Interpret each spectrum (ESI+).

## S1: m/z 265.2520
  55.055,4265 C4H7+
  69.070,7314 C5H9+
  81.070,5864 C6H9+
  83.086,5425 C6H11+
  95.086,6938 C7H11+
  97.101,5674 C7H13+
  121.101,4182 C9H13+
  135.117,4272 C10H15+
  247.242,4827 C18H31+ loss of H2O
  265.252,10000 C18H33O+ (precursor)
Call: Ion formula C18H33O+; adduct and structure open. Class: Fatty Acyls. Elutes at 507 s.

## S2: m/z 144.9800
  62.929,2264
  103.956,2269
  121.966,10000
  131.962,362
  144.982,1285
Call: No annotation. Elutes at 511 s.

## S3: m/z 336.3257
  67.055,3674 C5H7+
  69.070,6597 C5H9+
  81.070,8262 C6H9+
  83.086,6831 C6H11+
  95.086,9155 C7H11+
  97.101,6338 C7H13+
  109.101,6597 C8H13+
  301.288,3774 C22H37+ loss of H2O + NH3
  319.299,10000 C22H39O+ loss of NH3
  336.326,5693 C22H42NO+ (precursor)
Call: Likely formula C22H41NO ([M+H]+, ion C22H42NO+). Elutes at 517 s.

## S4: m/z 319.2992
  67.055,5273 C5H7+
  81.070,9272 C6H9+
  83.086,1621 C6H11+
  89.060,1766
  95.086,9517 C7H11+
  109.101,5947 C8H13+
  121.101,1708 C9H13+
  123.117,3809 C9H15+
  137.133,1674 C10H17+
  319.299,10000 C22H39O+ (precursor)
Call: Ion formula C22H39O+; adduct and structure open. Class: Fatty Acyls. Elutes at 517 s.

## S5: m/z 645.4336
  59.050,526 C3H7O+
  89.060,1943
  95.086,500 C7H11+
  133.086,893
  249.110,10000 C12H18NaO4+
  250.113,662
  321.204,870 C17H30NaO4+
  365.193,3010 C18H30NaO6+
  529.349,1211 C30H50NaO6+
  645.434,9497 C36H62NaO8+ (precursor)
Call: Likely formula C36H62O8 ([M+Na]+, ion C36H62NaO8+). Elutes at 534 s.

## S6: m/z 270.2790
  57.070,982 C4H9+
  69.070,952 C5H9+
  70.066,406 C4H8N+
  71.086,467 C5H11+
  83.086,842 C6H11+
  84.081,1019 C5H10N+
  88.076,477 C4H10NO+
  228.233,953
  240.232,1090 C15H30NO+ loss of C2H6
  270.279,10000 C17H36NO+ (precursor)
Call: Ion formula C17H36NO+; adduct and structure open. Elutes at 535 s.

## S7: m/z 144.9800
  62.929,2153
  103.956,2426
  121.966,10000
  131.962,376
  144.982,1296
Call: Unknown. Elutes at 541 s.

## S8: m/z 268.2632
  57.070,3171 C4H9+
  69.070,4285 C5H9+
  81.070,2642 C6H9+
  83.086,4890 C6H11+
  95.086,2581 C7H11+
  97.101,4683 C7H13+
  135.117,2161 C10H15+
  233.226,2976 C17H29+ loss of H2O + NH3
  251.237,2094 C17H31O+ loss of NH3
  268.263,10000 C17H34NO+ (precursor)
Call: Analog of FA 18:1 amide; mass difference -14.0157, -CH2. Likely C17H33NO, observed as [M+H]+. Most simply one CH2 fewer (demethylated form or lower homolog), position undetermined. Elutes at 542 s.

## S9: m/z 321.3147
  57.070,2195 C4H9+
  69.070,5464 C5H9+
  81.070,3794 C6H9+
  83.086,5688 C6H11+
  95.086,4612 C7H11+
  97.101,5190 C7H13+
  109.101,3105 C8H13+
  111.117,2437 C8H15+
  303.304,2815 C22H39+ loss of H2O
  321.315,10000 C22H41O+ (precursor)
Call: Ion formula C22H41O+; adduct and structure open. Class: Fatty Acyls. May be an in-source fragment. Elutes at 543 s.

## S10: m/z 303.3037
  67.055,2422 C5H7+
  81.070,4543 C6H9+
  93.070,2991 C7H9+
  95.086,4761 C7H11+
  107.085,2856 C8H11+
  109.101,2993 C8H13+
  121.101,5698 C9H13+
  135.117,6172 C10H15+
  149.133,3474 C11H17+
  303.304,10000 C22H39+ (precursor)
Call: Ion formula C22H39+; adduct and structure open. Elutes at 543 s.
Chance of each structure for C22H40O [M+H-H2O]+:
2-ethyl-3-[(2Z,5Z)-octadeca-2,5-dienyl]oxirane, CCCCCCCCCCCCC=CCC=CCC1OC1CC (5%)
CCC=CCC=CCC=CC(O)CCCCCCCCCCC (in silico) (3%)
2-dodecyl-3-[(2Z,5Z)-octa-2,5-dienyl]oxirane, CCC=CCC=CCC1OC1CCCCCCCCCCCC (3%)
something else (89%)

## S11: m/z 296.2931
  57.070,3450 C4H9+
  69.070,5303 C5H9+
  81.070,2922 C6H9+
  83.086,5610 C6H11+
  95.086,3245 C7H11+
  97.101,4941 C7H13+
  111.117,2644 C8H15+
  135.117,2739 C10H15+
  261.258,2891 C19H33+ loss of H2O + NH3
  296.294,10000 C19H38NO+ (precursor)
Call: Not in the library, but it fragments like FA 22:1 amide offset by -42.0470 = -C3H6. Likely C19H37NO, observed as [M+H]+. Likely change: C3H6 fewer (shorter chain). Elutes at 544 s.

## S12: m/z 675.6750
  57.070,1880 C4H9+
  69.070,2151 C5H9+
  83.086,2852 C6H11+
  89.060,2615
  95.086,2401 C7H11+
  97.101,2827 C7H13+
  135.117,1824 C10H15+
  303.304,2045 C22H39+
  321.315,3086 C22H41O+
  338.341,10000 C22H44NO+
Call: Ion formula C44H87N2O2+; adduct and structure open. Class: Fatty Acyls. Elutes at 544 s.

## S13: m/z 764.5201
  57.070,5005 C4H9+
  67.055,4185 C5H7+
  71.086,3833 C5H11+
  81.070,5127 C6H9+
  85.101,2900 C6H13+
  91.054,4922 C7H7+
  93.070,3445 C7H9+
  95.086,5552 C7H11+
  131.085,3083 C10H11+
  623.503,10000 C41H67O4+
Call: Level 3: PE 38:6 | C43H74NO8P | [M+H]+. Elutes at 544 s.

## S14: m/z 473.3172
  57.070,693 C4H9+
  249.067,2683 C13H14O3P+
  305.130,4639 C17H22O3P+
  306.133,367
  361.193,10000 C21H30O3P+
  362.196,984
  417.255,3271 C25H38O3P+ loss of C4H8
  418.258,382
Call: Likely formula C29H45O3P ([M+H]+, ion C29H46O3P+). Class: Benzene and substituted derivatives. Elutes at 547 s.
Chance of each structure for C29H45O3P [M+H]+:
CC(C)(C)c1ccc(OP(C)(=O)Oc2ccc(C(C)(C)C)cc2C(C)(C)C)c(C(C)(C)C)c1 (25%)
bis(2,4-ditert-butylphenyl) methyl phosphite, COP(Oc1ccc(C(C)(C)C)cc1C(C)(C)C)Oc1ccc(C(C)(C)C)cc1C(C)(C)C (14%)
Cc1cc(C(C)(C)C)c(OP(O)Oc2ccc(C(C)(C)C)cc2C(C)(C)C)c(C(C)(C)C)c1 (11%)
something else (50%)

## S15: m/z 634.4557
  57.070,1681 C4H9+
  59.050,1511 C3H7O+
  71.086,3345 C5H11+
  85.101,1636 C6H13+
  87.044,2327 C4H7O2+
  89.060,10000 C4H9O2+
  133.086,6689
  177.112,1556 C8H17O4+
  247.206,1620 C17H27O+
  291.231,1857 C19H31O2+
Call: Nonoxynol-9, CCCCCCCCCc1ccc(OCCOCCOCCOCCOCCOCCOCCOCCOCCO)cc1 or a close isomer (C33H60O10, [M+NH4]+). Elutes at 547 s.
Chance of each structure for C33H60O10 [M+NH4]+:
Nonoxynol-9, CCCCCCCCCc1ccc(OCCOCCOCCOCCOCCOCCOCCOCCOCCO)cc1 (47%)
CCC(C)CC(C)(CC)c1ccc(OCCOCCOCCOCCOCCOCCOCCOCCOCCO)cc1 (7%)
CCC(C)CCC(CC)c1ccc(OCCOCCOCCOCCOCCOCCOCCOCCOCCO)cc1 (5%)
CCCCCCC(C)(C)c1ccc(OCCOCCOCCOCCOCCOCCOCCOCCOCCO)cc1 (4%)
something else (37%)

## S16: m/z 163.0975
  81.045,258 C4H5N2+ loss of C4H6N2
  113.964,425
  121.076,517 C7H9N2+ loss of CH2N2
  122.071,2305 C6H8N3+ loss of C2H3N
  123.055,251
  123.080,411 C6H9N3+•
  123.091,342 C7H11N2+ loss of CN2
  135.091,401
  136.087,629 C7H10N3+ loss of HCN
  163.098,10000 C8H11N4+ (precursor)
Call: Ion formula C8H11N4+; adduct and structure open. Elutes at 550 s.

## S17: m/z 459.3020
  57.070,1798 C4H9+
  89.060,301
  133.086,323
  235.052,5015 C12H12O3P+
  291.114,5479 C16H20O3P+
  292.117,429
  347.177,10000 C20H28O3P+
  348.180,703
  403.240,1586 C24H36O3P+ loss of C4H8
Call: Likely formula C28H43O3P ([M+H]+, ion C28H44O3P+). Class: Benzene and substituted derivatives. Elutes at 552 s.
Chance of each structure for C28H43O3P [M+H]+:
bis(2,4-ditert-butylphenyl) hydrogen phosphite, CC(C)(C)c1ccc(OP(O)Oc2ccc(C(C)(C)C)cc2C(C)(C)C)c(C(C)(C)C)c1 (31%)
bis(3,5-ditert-butylphenyl) hydrogen phosphite, CC(C)(C)c1cc(OP(O)Oc2cc(C(C)(C)C)cc(C(C)(C)C)c2)cc(C(C)(C)C)c1 (3%)
bis(3,4-ditert-butylphenyl) hydrogen phosphite, CC(C)(C)c1ccc(OP(O)Oc2ccc(C(C)(C)C)c(C(C)(C)C)c2)cc1C(C)(C)C (3%)
something else (63%)

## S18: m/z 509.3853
  57.070,3098 C4H9+
  71.086,2556 C5H11+
  81.070,1285 C6H9+
  85.101,2074 C6H13+
  89.060,10000
  121.101,1109 C9H13+
  133.086,5137
  227.128,1730 C12H19O4+
  239.149,1371 C10H23O6+
  350.305,1133
Call: Ion formula C30H53O6+; adduct and structure open. Elutes at 553 s.

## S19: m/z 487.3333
  57.070,904 C4H9+
  263.083,2913 C14H16O3P+
  319.145,4351 C18H24O3P+
  375.208,10000 C22H32O3P+
  376.212,1132
  431.271,3596 C26H40O3P+ loss of C4H8
  432.276,313
Call: Likely formula C30H47O3P ([M+H]+, ion C30H48O3P+). Class: Benzene and substituted derivatives. Elutes at 558 s.
Chance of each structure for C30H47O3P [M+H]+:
CCP(=O)(Oc1ccc(C(C)(C)C)cc1C(C)(C)C)Oc1ccc(C(C)(C)C)cc1C(C)(C)C (in silico) (8%)
bis(2,4-ditert-butyl-6-methylphenyl) hydrogen phosphite, Cc1cc(C(C)(C)C)cc(C(C)(C)C)c1OP(O)Oc1c(C)cc(C(C)(C)C)cc1C(C)(C)C (6%)
bis(2,4-ditert-butylphenyl) ethyl phosphite, CCOP(Oc1ccc(C(C)(C)C)cc1C(C)(C)C)Oc1ccc(C(C)(C)C)cc1C(C)(C)C (4%)
bis(2,6-ditert-butyl-4-methylphenyl) hydrogen phosphite, Cc1cc(C(C)(C)C)c(OP(O)Oc2c(C(C)(C)C)cc(C)cc2C(C)(C)C)c(C(C)(C)C)c1 (4%)
something else (78%)

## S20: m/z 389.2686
  105.070,2340 C8H9+
  115.964,2878
  133.101,1272
  157.101,979 C12H13+
  159.117,4185 C12H15+
  199.148,942 C15H19+
  253.195,5732 C19H25+
  335.237,1289 C24H31O+ loss of 3 H2O
  353.248,10000 C24H33O2+ loss of 2 H2O
  371.256,3918
Call: Ion formula C24H37O4+; adduct and structure open. Class: Steroids and steroid derivatives. Elutes at 610 s.

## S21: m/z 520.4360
  57.070,1714 C4H9+
  71.086,912 C5H11+
  85.101,330
  107.049,321
  135.044,542 C8H7O2+
  149.060,1854 C9H9O2+
  177.055,10000 C10H9O3+
  195.065,593 C10H11O4+
  205.123,305
  233.117,763 C14H17O3+
Call: Likely formula C32H54O4 ([M+NH4]+, ion C32H58NO4+). Elutes at 610 s.

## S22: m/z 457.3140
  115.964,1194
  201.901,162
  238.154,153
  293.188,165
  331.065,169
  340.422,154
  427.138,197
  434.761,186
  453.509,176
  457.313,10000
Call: Unknown. Elutes at 624 s.

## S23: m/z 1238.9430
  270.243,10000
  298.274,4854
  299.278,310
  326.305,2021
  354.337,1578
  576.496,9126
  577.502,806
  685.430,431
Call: Unassigned. Elutes at 639 s.

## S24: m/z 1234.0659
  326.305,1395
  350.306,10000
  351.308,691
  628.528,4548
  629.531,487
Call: Not annotated. Elutes at 645 s.

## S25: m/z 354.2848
  59.050,3105 C3H7O+
  87.045,683 C4H7O2+
  88.990,376
  103.075,10000 C5H11O2+
  108.905,390
  156.202,362
  256.079,431
  303.238,441
Call: Likely formula C17H36O6 ([M+NH4]+, ion C17H40NO6+). Class: Organooxygen compounds. Elutes at 668 s.
Chance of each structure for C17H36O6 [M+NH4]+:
CCCCOCCOCCOCOCCOCCOCCCC (42%)
something else (58%)

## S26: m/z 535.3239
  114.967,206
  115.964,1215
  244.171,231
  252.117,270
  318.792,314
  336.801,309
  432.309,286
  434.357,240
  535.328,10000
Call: Unknown. Elutes at 676 s.

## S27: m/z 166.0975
  83.061,1033 C4H7N2+ loss of C4H5NO
  84.045,2925 C4H6NO+ loss of C4H6N2
  108.044,746 C6H6NO+ loss of C2H6N2
  124.087,4841 C6H10N3+ loss of C2H2O
  125.071,1173 C6H9N2O+ loss of C2H3N
  125.082,927
  126.066,1626 C5H8N3O+ loss of C3H4
  148.087,936 C8H10N3+ loss of H2O
  149.071,6465 C8H9N2O+ loss of NH3
  166.097,10000 C8H12N3O+ (precursor)
Call: Ion formula C8H12N3O+; adduct and structure open. Elutes at 703 s.

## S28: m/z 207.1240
  83.061,2115 C4H7N2+
  115.964,3186
  124.087,2499 C6H10N3+ loss of C4H5NO
  133.975,630
  148.087,2761 C8H10N3+ loss of C2H5NO
  156.991,595
  165.077,695 C7H9N4O+ loss of C3H6
  165.114,10000 C8H13N4+ loss of C2H2O
  166.098,3679 C8H12N3O+ loss of C2H3N
  207.126,2102 C10H15N4O+ (precursor)
Call: Ion formula C10H15N4O+; adduct and structure open. Elutes at 703 s.

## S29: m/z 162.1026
  119.060,369 C7H7N2+ loss of C2H5N
  120.056,448 C6H6N3+ loss of C3H6
  121.076,932 C7H9N2+ loss of C2H3N
  122.060,300
  122.071,2178 C6H8N3+ loss of C3H4
  122.084,2067 C7H10N2+•
  134.071,498 C7H8N3+ loss of C2H4
  135.092,558 C8H11N2+ loss of HCN
  145.076,306 C9H9N2+ loss of NH3
  162.103,10000 C9H12N3+ (precursor)
Call: Ion formula C9H12N3+; adduct and structure open. Elutes at 704 s.

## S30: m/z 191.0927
  107.060,1097 C6H7N2+ loss of C3H4N2O
  108.056,1108 C5H6N3+ loss of C4H5NO
  148.087,3745 C8H10N3+ loss of HNCO
  149.070,1132 C8H9N2O+ loss of CH2N2
  149.082,5010 C7H9N4+ loss of C2H2O
  150.066,1765 C7H8N3O+ loss of C2H3N
  150.102,1400
  173.082,1027 C9H9N4+ loss of H2O
  174.077,1406
  191.091,10000 C9H11N4O+ (precursor)
Call: Ion formula C9H11N4O+; adduct and structure open. Elutes at 704 s.

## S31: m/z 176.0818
  133.076,769
  134.071,2068 C7H8N3+ loss of C2H2O
  135.055,647 C7H7N2O+ loss of C2H3N
  135.066,734
  135.091,1009
  136.099,996
  148.087,666 C8H10N3+ loss of CO
  149.082,472
  158.071,446 C9H8N3+ loss of H2O
  176.081,10000 C9H10N3O+ (precursor)
Call: Ion formula C9H10N3O+; adduct and structure open. Elutes at 705 s.

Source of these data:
Source: Mus musculus
Acquired on: Q Exactive
Preparation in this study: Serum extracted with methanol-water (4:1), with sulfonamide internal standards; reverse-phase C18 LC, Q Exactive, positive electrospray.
Treatment: control (no sleep deprivation)
Method: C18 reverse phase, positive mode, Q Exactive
Strain: C57BL/6N
Extract: methanol-water (4:1)
Material: serum
Health: healthy
Dataset: ONR Primary - plasma
